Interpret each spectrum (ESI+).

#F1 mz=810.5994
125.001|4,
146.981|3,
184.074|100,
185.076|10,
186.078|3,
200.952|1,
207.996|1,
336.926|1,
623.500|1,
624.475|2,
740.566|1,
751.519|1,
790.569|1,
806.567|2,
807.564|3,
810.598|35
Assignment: Likely formula C46H84NO8P ([M+H]+, ion C46H85NO8P+). Likely class: Glycerophospholipids. Estimated probability 0.97. Retention 684 s.

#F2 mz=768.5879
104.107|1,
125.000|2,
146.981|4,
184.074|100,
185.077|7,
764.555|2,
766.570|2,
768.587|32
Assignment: The ion is C44H83NO7P+. Likely class: Glycerophospholipids. Estimated probability 0.96. Retention 674 s.

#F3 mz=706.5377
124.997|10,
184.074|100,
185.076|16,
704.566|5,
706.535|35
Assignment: Likely formula C38H76NO8P ([M+H]+, ion C38H77NO8P+). Estimated probability 0.96. Retention 611 s.

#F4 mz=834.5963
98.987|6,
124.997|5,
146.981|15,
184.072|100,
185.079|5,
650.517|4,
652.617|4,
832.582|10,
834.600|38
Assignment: [M+H]+ of PC 40:6, C48H84NO8P. Estimated probability 0.96. Retention 660 s.

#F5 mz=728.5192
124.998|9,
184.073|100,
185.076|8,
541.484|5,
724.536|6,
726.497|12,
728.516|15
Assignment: phosphatidylcholine; PC 32:3; C40H74NO8P; [M+H]+. Retention 696 s.
Peaks:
  m/z 541.484 C33H65O5+
  m/z 728.516 C40H75NO8P+ precursor

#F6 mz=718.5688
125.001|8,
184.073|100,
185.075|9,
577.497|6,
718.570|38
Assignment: Likely formula C40H80NO7P ([M+H]+, ion C40H81NO7P+). Likely class: Glycerophospholipids. Estimated probability 0.98. Retention 705 s.
Peaks:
  m/z 577.497 C33H70O5P+
  m/z 718.570 C40H81NO7P+ precursor

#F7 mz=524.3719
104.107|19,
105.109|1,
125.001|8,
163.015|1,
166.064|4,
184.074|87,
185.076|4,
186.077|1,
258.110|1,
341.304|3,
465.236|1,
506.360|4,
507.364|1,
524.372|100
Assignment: [M+H]+ of LPC 18:0, C26H54NO7P (rule-based lipid annotation). Retention 509 s.
Peaks:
  m/z 104.107 C5H14NO+
  m/z 506.360 C26H53NO6P+
  m/z 524.372 C26H55NO7P+ precursor

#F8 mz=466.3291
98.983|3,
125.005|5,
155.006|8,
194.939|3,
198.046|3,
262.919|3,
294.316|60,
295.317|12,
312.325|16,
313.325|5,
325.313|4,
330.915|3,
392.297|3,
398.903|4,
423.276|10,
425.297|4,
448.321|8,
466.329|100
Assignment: Likely formula C23H48NO6P ([M+H]+, ion C23H49NO6P+). Likely class: Glycerophospholipids. Estimated probability 0.95. Retention 521 s.
Structure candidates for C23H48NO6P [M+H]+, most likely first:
  0.09 CCCCCCCCC=CCCCCCCCCNCCOP(=O)(O)OCC(O)CO (in silico)
  0.91 something else
Peaks:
  m/z 98.983 H4O4P+
  m/z 294.316 C20H40N+
  m/z 312.325 C20H42NO+
  m/z 448.321 C23H47NO5P+
  m/z 466.329 C23H49NO6P+ precursor

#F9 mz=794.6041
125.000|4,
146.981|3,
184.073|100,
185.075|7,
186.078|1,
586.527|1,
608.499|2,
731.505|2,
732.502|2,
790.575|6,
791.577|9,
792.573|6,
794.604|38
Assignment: Likely formula C46H84NO7P ([M+H]+, ion C46H85NO7P+). Estimated probability 0.93. Retention 654 s.

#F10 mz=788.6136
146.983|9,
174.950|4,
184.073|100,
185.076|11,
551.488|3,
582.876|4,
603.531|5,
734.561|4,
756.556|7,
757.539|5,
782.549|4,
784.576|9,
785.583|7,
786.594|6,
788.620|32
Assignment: Likely formula C44H86NO8P ([M+H]+, ion C44H87NO8P+). Likely class: Glycerophospholipids. Estimated probability 0.93. Retention 700 s.
Peaks:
  m/z 603.531 C39H71O4+
  m/z 788.620 C44H87NO8P+ precursor

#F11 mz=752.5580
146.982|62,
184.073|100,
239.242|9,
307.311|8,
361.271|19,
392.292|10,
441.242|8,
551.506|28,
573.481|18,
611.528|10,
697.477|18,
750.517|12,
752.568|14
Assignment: The ion is C43H79NO7P+. Likely class: Glycerophospholipids. Estimated probability 0.93. Retention 715 s.
Peaks:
  m/z 361.271 C23H37O3+
  m/z 441.242 C23H38O6P+

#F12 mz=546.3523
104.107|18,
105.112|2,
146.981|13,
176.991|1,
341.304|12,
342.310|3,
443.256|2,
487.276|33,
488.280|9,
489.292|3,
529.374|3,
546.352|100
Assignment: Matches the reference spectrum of LPC 18:0: C26H54NO7P, ion [M+Na]+. Retention 510 s.
Peaks:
  m/z 104.107 C5H14NO+
  m/z 176.991 C3H7NaO5P+
  m/z 341.304 C21H41O3+
  m/z 487.276 C23H45NaO7P+
  m/z 546.352 C26H54NNaO7P+ precursor

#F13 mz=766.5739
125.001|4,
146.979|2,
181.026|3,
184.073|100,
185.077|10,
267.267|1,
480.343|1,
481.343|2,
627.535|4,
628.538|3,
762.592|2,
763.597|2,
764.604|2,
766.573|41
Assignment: Lipid: PC O-36:5 (C44H80NO7P, [M+H]+). Retention 589 s.
Peaks:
  m/z 627.535 C41H71O4+
  m/z 766.573 C44H81NO7P+ precursor

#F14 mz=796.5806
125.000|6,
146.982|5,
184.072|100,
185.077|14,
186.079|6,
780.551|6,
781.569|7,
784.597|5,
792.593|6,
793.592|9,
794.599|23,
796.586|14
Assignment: Tentative composition C45H83NO8P+. Retention 640 s.
Peaks:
  m/z 780.551 C44H79NO8P+
  m/z 796.586 C45H83NO8P+ precursor

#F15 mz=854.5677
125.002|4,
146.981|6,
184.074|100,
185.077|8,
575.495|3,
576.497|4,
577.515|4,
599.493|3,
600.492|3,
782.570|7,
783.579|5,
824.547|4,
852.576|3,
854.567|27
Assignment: [M+H]+ of PC 42:10, C50H80NO8P. Estimated probability 0.94. Retention 719 s.

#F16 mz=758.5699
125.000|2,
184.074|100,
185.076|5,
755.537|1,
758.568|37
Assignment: [M+H]+ of PC 34:2, C42H80NO8P. Estimated probability 0.97. Retention 588 s.

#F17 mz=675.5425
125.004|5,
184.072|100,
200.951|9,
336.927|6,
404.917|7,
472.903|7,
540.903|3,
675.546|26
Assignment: sphingomyelin; SM 32:1;O2; C37H75N2O6P; [M+H]+. Retention 669 s.

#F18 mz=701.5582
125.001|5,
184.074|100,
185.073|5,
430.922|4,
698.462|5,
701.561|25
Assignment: Level 3: SM 34:2;O2 | C39H77N2O6P | [M+H]+. Retention 683 s.

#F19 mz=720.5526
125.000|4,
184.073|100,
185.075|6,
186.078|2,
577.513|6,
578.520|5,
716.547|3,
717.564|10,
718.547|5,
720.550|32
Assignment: Fragments are those of a phosphatidylcholine. Mass fits PC 31:0, C39H78NO8P, as [M+H]+. Retention 630 s.

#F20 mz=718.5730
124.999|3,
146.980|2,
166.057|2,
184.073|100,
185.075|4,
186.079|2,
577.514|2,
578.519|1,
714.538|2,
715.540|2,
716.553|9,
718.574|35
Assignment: Lipid: PC O-32:1 (C40H80NO7P, [M+H]+). Retention 675 s.

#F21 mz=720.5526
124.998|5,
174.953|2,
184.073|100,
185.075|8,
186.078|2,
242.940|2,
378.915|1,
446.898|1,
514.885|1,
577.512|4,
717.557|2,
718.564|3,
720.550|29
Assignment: Level 3: PC 31:0 | C39H78NO8P | [M+H]+. Retention 663 s.

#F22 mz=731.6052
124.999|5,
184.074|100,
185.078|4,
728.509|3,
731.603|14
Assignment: The ion is C41H84N2O6P+. Estimated probability 1.00. Retention 666 s.

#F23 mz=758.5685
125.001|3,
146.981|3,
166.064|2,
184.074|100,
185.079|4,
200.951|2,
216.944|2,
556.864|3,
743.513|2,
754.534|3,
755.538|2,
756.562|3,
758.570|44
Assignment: [M+H]+ of PC 34:2, C42H80NO8P. Estimated probability 0.96. Retention 653 s.

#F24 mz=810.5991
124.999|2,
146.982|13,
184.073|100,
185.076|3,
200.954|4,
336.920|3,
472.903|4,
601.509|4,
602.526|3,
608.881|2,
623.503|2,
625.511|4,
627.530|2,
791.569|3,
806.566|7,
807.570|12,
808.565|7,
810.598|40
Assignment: Likely formula C46H84NO8P ([M+H]+, ion C46H85NO8P+). Likely class: Glycerophospholipids. Estimated probability 0.94. Retention 652 s.
Peaks:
  m/z 625.511 C34H74O7P+
  m/z 810.598 C46H85NO8P+ precursor

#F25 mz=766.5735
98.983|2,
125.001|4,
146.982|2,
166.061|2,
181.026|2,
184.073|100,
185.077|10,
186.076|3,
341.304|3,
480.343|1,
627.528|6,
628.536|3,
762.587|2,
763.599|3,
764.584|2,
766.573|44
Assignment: The ion is C44H81NO7P+. Likely class: Glycerophospholipids. Estimated probability 1.00. Retention 621 s.

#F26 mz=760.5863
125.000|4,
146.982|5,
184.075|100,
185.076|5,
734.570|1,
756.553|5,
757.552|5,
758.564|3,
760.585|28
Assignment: Likely formula C42H82NO8P ([M+H]+, ion C42H83NO8P+). Estimated probability 0.96. Retention 702 s.

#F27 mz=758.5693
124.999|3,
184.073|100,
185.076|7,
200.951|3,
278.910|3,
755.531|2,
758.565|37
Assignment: Fragments are those of a phosphatidylcholine. Mass fits PC 34:2, C42H80NO8P, as [M+H]+. Retention 528 s.

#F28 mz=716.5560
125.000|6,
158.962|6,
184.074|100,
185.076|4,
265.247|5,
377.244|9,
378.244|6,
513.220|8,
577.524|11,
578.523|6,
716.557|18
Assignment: Level 3: PC O-32:2 | C40H78NO7P | [M+H]+. Retention 626 s.
Peaks:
  m/z 578.523 C33H73NO4P+
  m/z 716.557 C40H79NO7P+ precursor

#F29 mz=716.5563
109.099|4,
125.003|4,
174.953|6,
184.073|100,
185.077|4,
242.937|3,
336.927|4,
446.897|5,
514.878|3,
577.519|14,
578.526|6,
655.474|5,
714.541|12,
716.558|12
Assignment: Level 3: PC O-32:2 | C40H78NO7P | [M+H]+. Retention 663 s.
Peaks:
  m/z 577.519 C37H69O4+
  m/z 578.526 C33H73NO4P+
  m/z 716.558 C40H79NO7P+ precursor

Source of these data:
Organism or sample type: Homo sapiens
MS platform: maXis
Sample metadata: extract: ethyl acetate:methanol:water 2:2:1; material: lung tissue; clinical group: cystic fibrosis
Project: Cystic Fibrosis Human lung tissue
Tags: cystic fibrosis, human tissue, lung
